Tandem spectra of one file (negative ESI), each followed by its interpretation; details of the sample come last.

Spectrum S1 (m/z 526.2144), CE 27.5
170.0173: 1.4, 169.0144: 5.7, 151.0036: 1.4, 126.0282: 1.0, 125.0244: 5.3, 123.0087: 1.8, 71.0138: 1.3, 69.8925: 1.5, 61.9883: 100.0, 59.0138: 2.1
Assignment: Precursor ion composition C21H36NO14-; no structure assigned.
Assigned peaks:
- 125.0244 = C6H5O3-
- 169.0144 = C7H5O5-

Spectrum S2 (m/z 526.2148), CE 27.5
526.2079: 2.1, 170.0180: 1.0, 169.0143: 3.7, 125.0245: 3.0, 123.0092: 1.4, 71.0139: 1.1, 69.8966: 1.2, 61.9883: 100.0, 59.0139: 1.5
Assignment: The ion is best explained as C21H36NO14-.

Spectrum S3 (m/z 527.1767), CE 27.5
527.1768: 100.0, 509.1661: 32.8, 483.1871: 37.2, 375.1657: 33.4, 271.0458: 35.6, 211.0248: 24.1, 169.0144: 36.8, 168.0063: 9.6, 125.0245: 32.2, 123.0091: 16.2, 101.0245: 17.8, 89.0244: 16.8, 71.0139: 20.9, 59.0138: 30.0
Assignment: Composition C24H31O13-; not identified further.
Assigned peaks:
- 59.0138 = C2H3O2-
- 71.0139 = C3H3O2-
- 89.0244 = C3H5O3-
- 101.0245 = C4H5O3-
- 125.0245 = C6H5O3-
- 168.0063 = C7H4O5-•
- 169.0144 = C7H5O5-
- 211.0248 = C9H7O6-
- 271.0458 = C11H11O8-
- 375.1657 = C17H27O9- loss of C7H4O4
- 483.1871 = C23H31O11- loss of CO2
- 509.1661 = C24H29O12- loss of H2O
- 527.1768 = precursor

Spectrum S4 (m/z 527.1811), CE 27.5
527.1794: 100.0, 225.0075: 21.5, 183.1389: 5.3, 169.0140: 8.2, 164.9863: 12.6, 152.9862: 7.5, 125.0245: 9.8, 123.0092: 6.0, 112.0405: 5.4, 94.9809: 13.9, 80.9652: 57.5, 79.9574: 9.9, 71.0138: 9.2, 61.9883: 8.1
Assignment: Composition C21H35O13S-; not identified further.
Assigned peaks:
- 71.0138 = C3H3O2-
- 80.9652 = HO3S-
- 94.9809 = CH3O3S-
- 125.0245 = C6H5O3-
- 152.9862 = C3H5O5S-
- 164.9863 = C4H5O5S-
- 169.0140 = C7H5O5-
- 183.1389 = C11H19O2-
- 225.0075 = C6H9O7S-
- 527.1794 = precursor

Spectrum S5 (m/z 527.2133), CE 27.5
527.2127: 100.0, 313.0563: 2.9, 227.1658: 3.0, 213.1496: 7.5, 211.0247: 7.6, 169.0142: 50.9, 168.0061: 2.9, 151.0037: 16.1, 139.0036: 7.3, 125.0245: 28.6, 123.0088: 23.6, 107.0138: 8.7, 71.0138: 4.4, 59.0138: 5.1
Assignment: Level 3: related to the [M-H]- ion of Eucalmaidin B, CC(C)(O)C1CC=C(C(=O)OCC2OC(Oc3c(O)cc(C(=O)O)cc3O)C(O)C(O)C2O)CC1, with +C2H6 (+30.0470 Da). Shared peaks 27, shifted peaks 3. Formula C25H36O12, [M-H]-. The scaffold is a hypothesis.
Assigned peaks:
- 59.0138 = C2H3O2-
- 71.0138 = C3H3O2-
- 125.0245 = C6H5O3-
- 169.0142 = C7H5O5-
- 211.0247 = C9H7O6-
- 213.1496 = C12H21O3-
- 227.1658 = C13H23O3-
- 313.0563 = C13H13O9-
- 527.2127 = precursor

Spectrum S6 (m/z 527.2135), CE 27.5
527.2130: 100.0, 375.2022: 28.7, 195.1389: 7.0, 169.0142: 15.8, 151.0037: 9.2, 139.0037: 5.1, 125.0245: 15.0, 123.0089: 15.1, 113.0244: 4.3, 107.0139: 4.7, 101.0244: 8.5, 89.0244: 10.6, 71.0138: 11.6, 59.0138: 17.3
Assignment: Composition C25H35O12-; not identified further.
Assigned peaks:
- 59.0138 = C2H3O2-
- 71.0138 = C3H3O2-
- 89.0244 = C3H5O3-
- 101.0244 = C4H5O3-
- 113.0244 = C5H5O3-
- 125.0245 = C6H5O3-
- 169.0142 = C7H5O5-
- 195.1389 = C12H19O2-
- 375.2022 = C18H31O8- loss of C7H4O4
- 527.2130 = precursor

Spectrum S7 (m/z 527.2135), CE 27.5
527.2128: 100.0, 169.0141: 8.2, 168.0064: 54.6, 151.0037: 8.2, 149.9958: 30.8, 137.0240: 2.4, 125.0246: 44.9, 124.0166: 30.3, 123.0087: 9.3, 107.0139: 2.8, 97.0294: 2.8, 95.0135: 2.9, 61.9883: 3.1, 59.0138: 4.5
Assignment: Ion C25H35O12-, likely [M-H]- of C25H36O12; structure open.
Assigned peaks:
- 59.0138 = C2H3O2-
- 95.0135 = C5H3O2-
- 97.0294 = C5H5O2-
- 124.0166 = C6H4O3-•
- 125.0246 = C6H5O3-
- 137.0240 = C7H5O3-
- 168.0064 = C7H4O5-•
- 169.0141 = C7H5O5-
- 527.2128 = precursor

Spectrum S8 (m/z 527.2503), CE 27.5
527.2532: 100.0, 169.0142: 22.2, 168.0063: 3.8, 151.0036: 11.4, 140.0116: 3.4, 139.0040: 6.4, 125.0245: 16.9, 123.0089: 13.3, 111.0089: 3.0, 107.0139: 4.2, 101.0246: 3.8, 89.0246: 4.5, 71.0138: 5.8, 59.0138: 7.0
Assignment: Ion C26H39O11-, likely [M-H]- of C26H40O11; structure open.
Assigned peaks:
- 59.0138 = C2H3O2-
- 71.0138 = C3H3O2-
- 89.0246 = C3H5O3-
- 101.0246 = C4H5O3-
- 111.0089 = C5H3O3-
- 125.0245 = C6H5O3-
- 140.0116 = C6H4O4-•
- 168.0063 = C7H4O5-•
- 169.0142 = C7H5O5-
- 527.2532 = precursor

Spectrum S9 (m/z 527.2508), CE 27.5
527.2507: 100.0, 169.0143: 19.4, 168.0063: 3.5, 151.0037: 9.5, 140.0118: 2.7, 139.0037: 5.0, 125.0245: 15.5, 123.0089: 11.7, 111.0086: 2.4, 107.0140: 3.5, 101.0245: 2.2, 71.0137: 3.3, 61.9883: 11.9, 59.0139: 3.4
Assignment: Composition C26H39O11-; not identified further.
Assigned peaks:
- 59.0139 = C2H3O2-
- 71.0137 = C3H3O2-
- 101.0245 = C4H5O3-
- 111.0086 = C5H3O3-
- 125.0245 = C6H5O3-
- 140.0118 = C6H4O4-•
- 168.0063 = C7H4O5-•
- 169.0143 = C7H5O5-
- 527.2507 = precursor

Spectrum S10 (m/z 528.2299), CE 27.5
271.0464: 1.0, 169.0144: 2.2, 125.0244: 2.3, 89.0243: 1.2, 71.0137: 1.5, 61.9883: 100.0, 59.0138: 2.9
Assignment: The ion is best explained as C21H38NO14-.

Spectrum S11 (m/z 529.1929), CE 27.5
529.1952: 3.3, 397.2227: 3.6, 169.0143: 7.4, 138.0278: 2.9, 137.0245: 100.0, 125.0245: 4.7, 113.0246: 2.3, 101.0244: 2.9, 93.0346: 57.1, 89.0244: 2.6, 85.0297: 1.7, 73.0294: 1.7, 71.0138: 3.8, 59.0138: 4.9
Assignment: Composition C24H33O13-; not identified further.
Assigned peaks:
- 59.0138 = C2H3O2-
- 93.0346 = C6H5O-
- 125.0245 = C6H5O3-
- 137.0245 = C7H5O3-
- 169.0143 = C7H5O5-
- 529.1952 = precursor

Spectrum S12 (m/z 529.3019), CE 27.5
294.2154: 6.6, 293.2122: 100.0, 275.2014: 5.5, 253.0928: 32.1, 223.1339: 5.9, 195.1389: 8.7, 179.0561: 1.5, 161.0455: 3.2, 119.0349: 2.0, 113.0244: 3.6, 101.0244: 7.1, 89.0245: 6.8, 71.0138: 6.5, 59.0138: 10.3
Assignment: Composition C27H45O10-; not identified further. Class: Fatty Acyls.
Assigned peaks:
- 59.0138 = C2H3O2-
- 71.0138 = C3H3O2-
- 89.0245 = C3H5O3-
- 101.0244 = C4H5O3-
- 195.1389 = C12H19O2-
- 223.1339 = C13H19O3-
- 253.0928 = C9H17O8-
- 275.2014 = C18H27O2-
- 293.2122 = C18H29O3-

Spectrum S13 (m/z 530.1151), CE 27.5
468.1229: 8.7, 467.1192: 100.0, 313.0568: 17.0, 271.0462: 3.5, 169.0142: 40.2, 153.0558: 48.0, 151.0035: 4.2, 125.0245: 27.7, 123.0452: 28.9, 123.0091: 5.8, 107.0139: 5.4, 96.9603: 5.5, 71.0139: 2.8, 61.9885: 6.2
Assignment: C21H24NO15- fits the precursor and fragments; [M-H]- of C21H25NO15. Structure not assigned.
Assigned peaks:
- 123.0452 = C7H7O2-
- 125.0245 = C6H5O3-
- 153.0558 = C8H9O3-
- 169.0142 = C7H5O5-
- 313.0568 = C13H13O9-

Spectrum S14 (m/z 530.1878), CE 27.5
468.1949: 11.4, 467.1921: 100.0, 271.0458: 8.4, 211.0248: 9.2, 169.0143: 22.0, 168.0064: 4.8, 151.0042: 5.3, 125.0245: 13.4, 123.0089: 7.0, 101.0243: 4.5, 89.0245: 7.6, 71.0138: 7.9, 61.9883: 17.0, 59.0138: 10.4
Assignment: Precursor ion composition C23H32NO13-; no structure assigned.
Assigned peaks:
- 59.0138 = C2H3O2-
- 71.0138 = C3H3O2-
- 89.0245 = C3H5O3-
- 101.0243 = C4H5O3-
- 125.0245 = C6H5O3-
- 169.0143 = C7H5O5-
- 211.0248 = C9H7O6-
- 271.0458 = C11H11O8-

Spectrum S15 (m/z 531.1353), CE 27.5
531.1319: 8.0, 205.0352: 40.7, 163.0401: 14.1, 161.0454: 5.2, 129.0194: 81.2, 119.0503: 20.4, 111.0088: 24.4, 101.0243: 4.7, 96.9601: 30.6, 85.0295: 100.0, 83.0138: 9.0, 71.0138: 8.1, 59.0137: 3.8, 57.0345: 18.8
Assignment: Ion C22H27O15-, likely [M-H]- of C22H28O15; structure open. Class: Organooxygen compounds.
Assigned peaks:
- 57.0345 = C3H5O-
- 71.0138 = C3H3O2-
- 83.0138 = C4H3O2-
- 85.0295 = C4H5O2-
- 101.0243 = C4H5O3-
- 111.0088 = C5H3O3-
- 119.0503 = C8H7O-
- 129.0194 = C5H5O4-
- 161.0454 = C6H9O5-
- 163.0401 = C9H7O3-
- 205.0352 = C7H9O7-
- 531.1319 = precursor

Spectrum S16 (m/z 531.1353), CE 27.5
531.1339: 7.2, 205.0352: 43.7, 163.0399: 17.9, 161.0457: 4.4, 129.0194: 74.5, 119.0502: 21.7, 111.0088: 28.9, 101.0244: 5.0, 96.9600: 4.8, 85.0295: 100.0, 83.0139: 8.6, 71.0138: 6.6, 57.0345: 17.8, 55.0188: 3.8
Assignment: Ion C22H27O15-, likely [M-H]- of C22H28O15; structure open. Class: Organooxygen compounds.
Assigned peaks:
- 57.0345 = C3H5O-
- 71.0138 = C3H3O2-
- 83.0139 = C4H3O2-
- 85.0295 = C4H5O2-
- 101.0244 = C4H5O3-
- 111.0088 = C5H3O3-
- 119.0502 = C8H7O-
- 129.0194 = C5H5O4-
- 161.0457 = C6H9O5-
- 163.0399 = C9H7O3-
- 205.0352 = C7H9O7-
- 531.1339 = precursor

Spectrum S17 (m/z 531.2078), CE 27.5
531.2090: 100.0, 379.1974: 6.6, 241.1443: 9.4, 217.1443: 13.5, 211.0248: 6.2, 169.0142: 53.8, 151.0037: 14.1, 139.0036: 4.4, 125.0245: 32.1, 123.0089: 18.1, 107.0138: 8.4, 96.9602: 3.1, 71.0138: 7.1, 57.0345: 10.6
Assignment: Composition C24H35O13-; not identified further.
Assigned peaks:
- 57.0345 = C3H5O-
- 71.0138 = C3H3O2-
- 125.0245 = C6H5O3-
- 169.0142 = C7H5O5-
- 211.0248 = C9H7O6-
- 217.1443 = C11H21O4-
- 241.1443 = C13H21O4-
- 379.1974 = C17H31O9- loss of C7H4O4
- 531.2090 = precursor

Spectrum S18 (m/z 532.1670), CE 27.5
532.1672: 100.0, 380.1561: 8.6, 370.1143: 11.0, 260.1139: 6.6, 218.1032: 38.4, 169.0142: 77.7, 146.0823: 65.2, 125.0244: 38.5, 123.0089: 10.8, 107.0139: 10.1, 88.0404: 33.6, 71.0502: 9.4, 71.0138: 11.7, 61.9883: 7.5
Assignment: Composition C22H30NO14-; not identified further.
Assigned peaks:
- 71.0138 = C3H3O2-
- 71.0502 = C4H7O-
- 88.0404 = C3H6NO2-
- 125.0244 = C6H5O3-
- 146.0823 = C6H12NO3-
- 169.0142 = C7H5O5-
- 218.1032 = C9H16NO5-
- 260.1139 = C11H18NO6-
- 370.1143 = C16H20NO9- loss of C6H10O5
- 380.1561 = C15H26NO10- loss of C7H4O4
- 532.1672 = precursor

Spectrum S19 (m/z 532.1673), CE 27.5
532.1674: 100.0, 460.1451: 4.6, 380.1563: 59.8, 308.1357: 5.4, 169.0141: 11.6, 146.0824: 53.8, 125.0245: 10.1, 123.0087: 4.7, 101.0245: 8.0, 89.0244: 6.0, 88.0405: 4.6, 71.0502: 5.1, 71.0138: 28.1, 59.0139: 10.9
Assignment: Composition C22H30NO14-; not identified further.
Assigned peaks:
- 59.0139 = C2H3O2-
- 71.0138 = C3H3O2-
- 71.0502 = C4H7O-
- 88.0405 = C3H6NO2-
- 89.0244 = C3H5O3-
- 101.0245 = C4H5O3-
- 125.0245 = C6H5O3-
- 146.0824 = C6H12NO3-
- 169.0141 = C7H5O5-
- 308.1357 = C12H22NO8-
- 380.1563 = C15H26NO10- loss of C7H4O4
- 532.1674 = precursor

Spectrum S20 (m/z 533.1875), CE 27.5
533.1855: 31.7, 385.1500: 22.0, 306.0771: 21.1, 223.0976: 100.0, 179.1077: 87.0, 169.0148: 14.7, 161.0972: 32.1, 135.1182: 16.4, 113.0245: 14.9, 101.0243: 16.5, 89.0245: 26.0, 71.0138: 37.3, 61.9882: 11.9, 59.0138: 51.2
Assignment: Composition C23H33O14-; not identified further.
Assigned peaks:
- 59.0138 = C2H3O2-
- 71.0138 = C3H3O2-
- 89.0245 = C3H5O3-
- 101.0243 = C4H5O3-
- 113.0245 = C5H5O3-
- 135.1182 = C10H15-
- 161.0972 = C11H13O-
- 169.0148 = C7H5O5-
- 179.1077 = C11H15O2-
- 223.0976 = C12H15O4-
- 385.1500 = C18H25O9- loss of C5H8O5
- 533.1855 = precursor

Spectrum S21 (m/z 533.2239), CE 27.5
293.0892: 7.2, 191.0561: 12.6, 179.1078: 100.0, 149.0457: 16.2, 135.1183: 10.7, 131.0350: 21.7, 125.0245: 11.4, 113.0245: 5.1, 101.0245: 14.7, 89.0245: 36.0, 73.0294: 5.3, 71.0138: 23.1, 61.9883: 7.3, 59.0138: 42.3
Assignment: Composition C24H37O13-; not identified further. Class: Prenol lipids.
Assigned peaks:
- 59.0138 = C2H3O2-
- 71.0138 = C3H3O2-
- 73.0294 = C3H5O2-
- 89.0245 = C3H5O3-
- 101.0245 = C4H5O3-
- 113.0245 = C5H5O3-
- 125.0245 = C6H5O3-
- 131.0350 = C5H7O4-
- 135.1183 = C10H15-
- 149.0457 = C5H9O5-
- 179.1078 = C11H15O2-
- 191.0561 = C7H11O6-
- 293.0892 = C11H17O9-

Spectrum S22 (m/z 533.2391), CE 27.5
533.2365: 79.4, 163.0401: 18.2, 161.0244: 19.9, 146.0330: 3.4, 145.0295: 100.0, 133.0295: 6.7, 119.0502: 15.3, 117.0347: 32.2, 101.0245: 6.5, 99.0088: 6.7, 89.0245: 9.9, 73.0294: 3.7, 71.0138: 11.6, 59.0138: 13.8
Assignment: No annotation.

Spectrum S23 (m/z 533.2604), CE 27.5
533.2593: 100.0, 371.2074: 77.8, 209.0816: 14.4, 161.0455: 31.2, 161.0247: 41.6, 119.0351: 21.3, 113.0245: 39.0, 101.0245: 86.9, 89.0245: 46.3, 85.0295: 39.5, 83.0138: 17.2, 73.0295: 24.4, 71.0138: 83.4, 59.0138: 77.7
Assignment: Composition C25H41O12-; not identified further.
Assigned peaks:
- 59.0138 = C2H3O2-
- 71.0138 = C3H3O2-
- 73.0295 = C3H5O2-
- 83.0138 = C4H3O2-
- 85.0295 = C4H5O2-
- 89.0245 = C3H5O3-
- 101.0245 = C4H5O3-
- 113.0245 = C5H5O3-
- 119.0351 = C4H7O4-
- 161.0247 = C9H5O3-
- 161.0455 = C6H9O5-
- 209.0816 = C11H13O4-
- 371.2074 = C19H31O7- loss of C6H10O5
- 533.2593 = precursor

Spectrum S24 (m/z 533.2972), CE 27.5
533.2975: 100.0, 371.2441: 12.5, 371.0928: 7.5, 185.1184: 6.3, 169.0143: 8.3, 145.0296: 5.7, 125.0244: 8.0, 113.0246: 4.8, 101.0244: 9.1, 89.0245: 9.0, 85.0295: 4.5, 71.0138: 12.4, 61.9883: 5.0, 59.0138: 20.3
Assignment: Composition C26H45O11-; not identified further.
Assigned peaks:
- 59.0138 = C2H3O2-
- 71.0138 = C3H3O2-
- 85.0295 = C4H5O2-
- 89.0245 = C3H5O3-
- 101.0244 = C4H5O3-
- 113.0246 = C5H5O3-
- 125.0244 = C6H5O3-
- 145.0296 = C9H5O2-
- 169.0143 = C7H5O5-
- 185.1184 = C10H17O3-
- 371.2441 = C20H35O6- loss of C6H10O5
- 533.2975 = precursor

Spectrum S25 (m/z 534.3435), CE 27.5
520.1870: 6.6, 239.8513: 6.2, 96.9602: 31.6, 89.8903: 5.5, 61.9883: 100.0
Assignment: No annotation.

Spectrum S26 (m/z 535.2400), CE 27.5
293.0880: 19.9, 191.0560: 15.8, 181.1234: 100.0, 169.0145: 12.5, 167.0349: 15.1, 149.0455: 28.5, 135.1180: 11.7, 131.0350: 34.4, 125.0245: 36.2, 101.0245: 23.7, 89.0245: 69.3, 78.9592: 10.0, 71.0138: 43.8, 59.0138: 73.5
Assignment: Composition C24H39O13-; not identified further.
Assigned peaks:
- 59.0138 = C2H3O2-
- 71.0138 = C3H3O2-
- 89.0245 = C3H5O3-
- 101.0245 = C4H5O3-
- 125.0245 = C6H5O3-
- 131.0350 = C5H7O4-
- 135.1180 = C10H15-
- 149.0455 = C5H9O5-
- 167.0349 = C8H7O4-
- 169.0145 = C7H5O5-
- 181.1234 = C11H17O2-
- 191.0560 = C7H11O6-
- 293.0880 = C11H17O9-

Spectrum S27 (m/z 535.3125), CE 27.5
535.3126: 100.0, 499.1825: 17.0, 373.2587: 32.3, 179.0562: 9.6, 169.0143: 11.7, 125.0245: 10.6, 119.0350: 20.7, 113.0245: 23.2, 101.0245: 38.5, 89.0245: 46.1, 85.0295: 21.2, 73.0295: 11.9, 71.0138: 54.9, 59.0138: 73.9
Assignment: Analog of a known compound (CCCCCCCCCCCCOC1OC(CO)C(OC2OC(CO)C(O)C(O)C2O)C(O)C1O); mass difference +26.0157, +C2H2. (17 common, 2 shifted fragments) Formula C26H48O11, [M-H]-. Probably C2H2 more (two carbons and a double bond); the site is not known. The formula is firmer than the structure.
Assigned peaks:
- 59.0138 = C2H3O2-
- 71.0138 = C3H3O2-
- 73.0295 = C3H5O2-
- 85.0295 = C4H5O2-
- 89.0245 = C3H5O3-
- 101.0245 = C4H5O3-
- 113.0245 = C5H5O3-
- 119.0350 = C4H7O4-
- 125.0245 = C6H5O3-
- 179.0562 = C6H11O6-
- 535.3126 = precursor

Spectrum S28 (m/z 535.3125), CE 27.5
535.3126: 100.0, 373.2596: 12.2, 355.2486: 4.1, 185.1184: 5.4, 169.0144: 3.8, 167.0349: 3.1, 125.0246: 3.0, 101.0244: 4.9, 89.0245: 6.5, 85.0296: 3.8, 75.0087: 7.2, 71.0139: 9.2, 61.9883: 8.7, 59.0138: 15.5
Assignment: Composition C26H47O11-; not identified further.
Assigned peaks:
- 59.0138 = C2H3O2-
- 71.0139 = C3H3O2-
- 75.0087 = C2H3O3-
- 85.0296 = C4H5O2-
- 89.0245 = C3H5O3-
- 101.0244 = C4H5O3-
- 125.0246 = C6H5O3-
- 167.0349 = C8H7O4-
- 169.0144 = C7H5O5-
- 185.1184 = C10H17O3-
- 355.2486 = C20H35O5- loss of C6H12O6
- 373.2596 = C20H37O6- loss of C6H10O5
- 535.3126 = precursor

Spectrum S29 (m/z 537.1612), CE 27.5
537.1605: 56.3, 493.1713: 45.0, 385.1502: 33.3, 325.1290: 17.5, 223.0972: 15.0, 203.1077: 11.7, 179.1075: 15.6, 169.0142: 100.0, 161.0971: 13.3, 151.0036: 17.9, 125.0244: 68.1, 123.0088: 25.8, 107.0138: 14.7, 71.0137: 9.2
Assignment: Ion C25H29O13-, likely [M-H]- of C25H30O13; structure open.
Assigned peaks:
- 71.0137 = C3H3O2-
- 125.0244 = C6H5O3-
- 161.0971 = C11H13O-
- 169.0142 = C7H5O5-
- 179.1075 = C11H15O2-
- 203.1077 = C13H15O2-
- 223.0972 = C12H15O4-
- 325.1290 = C16H21O7-
- 385.1502 = C18H25O9- loss of C7H4O4
- 493.1713 = C24H29O11- loss of CO2
- 537.1605 = precursor

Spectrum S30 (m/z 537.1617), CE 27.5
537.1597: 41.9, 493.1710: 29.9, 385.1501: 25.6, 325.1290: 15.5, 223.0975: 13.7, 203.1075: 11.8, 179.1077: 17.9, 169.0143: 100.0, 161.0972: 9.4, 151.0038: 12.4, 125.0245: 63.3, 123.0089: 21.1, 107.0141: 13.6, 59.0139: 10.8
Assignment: Ion C25H29O13-, likely [M-H]- of C25H30O13; structure open.
Assigned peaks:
- 59.0139 = C2H3O2-
- 125.0245 = C6H5O3-
- 161.0972 = C11H13O-
- 169.0143 = C7H5O5-
- 179.1077 = C11H15O2-
- 203.1075 = C13H15O2-
- 223.0975 = C12H15O4-
- 325.1290 = C16H21O7-
- 385.1501 = C18H25O9- loss of C7H4O4
- 493.1710 = C24H29O11- loss of CO2
- 537.1597 = precursor

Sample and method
Species named by the depositors: Toxicodendron succedaneum
Instrument: Q Exactive
Dataset: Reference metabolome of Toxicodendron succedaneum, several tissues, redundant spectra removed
